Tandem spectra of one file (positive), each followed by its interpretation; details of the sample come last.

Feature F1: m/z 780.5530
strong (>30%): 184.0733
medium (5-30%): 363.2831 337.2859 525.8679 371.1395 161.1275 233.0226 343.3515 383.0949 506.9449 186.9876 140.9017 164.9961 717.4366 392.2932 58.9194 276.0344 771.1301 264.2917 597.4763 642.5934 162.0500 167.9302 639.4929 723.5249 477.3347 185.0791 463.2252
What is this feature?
PC 36:5, C44H78NO8P, [M+H]+; phosphatidylcholine by its class-specific fragments. Eluted at 8.1 min.
Assigned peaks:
  477.3347 C25H50O6P+
  371.1395 C21H24O4P+
  337.2859 C18H42O3P+

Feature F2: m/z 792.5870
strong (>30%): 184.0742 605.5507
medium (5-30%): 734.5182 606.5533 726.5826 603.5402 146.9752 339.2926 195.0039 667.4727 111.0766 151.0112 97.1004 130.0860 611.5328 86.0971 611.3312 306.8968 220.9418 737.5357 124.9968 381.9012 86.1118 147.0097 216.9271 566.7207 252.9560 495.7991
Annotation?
ether phosphatidylcholine; PC O-38:6; C46H82NO7P; [M+H]+. Eluted at 13.3 min.
Assigned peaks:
  737.5357 C42H76NO7P+•
  726.5826 C42H81NO6P+ loss of C4H2O
  667.4727 C38H68O7P+
  605.5507 C39H73O4+
  339.2926 C24H37N+•
  195.0039 C5H8O6P+
  130.0860 C6H12NO2+
  97.1004 C7H13+
  86.0971 C5H12N+

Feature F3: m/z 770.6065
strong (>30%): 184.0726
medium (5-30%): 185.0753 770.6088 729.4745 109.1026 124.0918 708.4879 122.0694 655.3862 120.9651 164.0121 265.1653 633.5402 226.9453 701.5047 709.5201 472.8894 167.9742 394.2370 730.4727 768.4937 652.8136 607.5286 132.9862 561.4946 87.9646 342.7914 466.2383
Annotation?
Level 3: PC O-36:3 | C44H84NO7P | [M+H]+. Eluted at 10.5 min.

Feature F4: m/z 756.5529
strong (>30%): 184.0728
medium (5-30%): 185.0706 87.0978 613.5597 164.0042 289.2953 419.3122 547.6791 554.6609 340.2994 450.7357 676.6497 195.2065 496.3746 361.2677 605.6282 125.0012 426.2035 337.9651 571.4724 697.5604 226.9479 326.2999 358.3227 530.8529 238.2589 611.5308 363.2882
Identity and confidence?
Level 3: PC 34:3 | C42H78NO8P | [M+H]+. Sum composition; the individual chains are not resolved. Eluted at 13.3 min.
Assigned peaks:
  571.4724 C37H63O4+
  496.3746 C25H55NO6P+
  363.2882 C23H39O3+
  340.2994 C24H38N+

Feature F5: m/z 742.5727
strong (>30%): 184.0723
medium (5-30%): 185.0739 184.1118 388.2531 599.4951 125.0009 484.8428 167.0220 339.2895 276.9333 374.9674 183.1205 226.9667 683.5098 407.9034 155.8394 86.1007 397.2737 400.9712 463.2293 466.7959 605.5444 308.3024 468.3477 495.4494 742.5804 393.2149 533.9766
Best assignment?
Lipid: PC O-34:3 (C42H80NO7P, [M+H]+). Sum composition; the individual chains are not resolved. Eluted at 8.0 min.
Assigned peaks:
  742.5804 C42H81NO7P+ precursor
  468.3477 C23H51NO6P+
  339.2895 C21H39O3+
  184.1118 C13H14N+
  167.0220 C7H5NO4+•
  125.0009 C2H6O4P+

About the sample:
Source: Homo sapiens
Acquired on: maXis
Run details: material: sputum; method: C18 reversed-phase, positive ESI, maXis qTOF
Dataset: Cross Sectional CF Sputum Samples
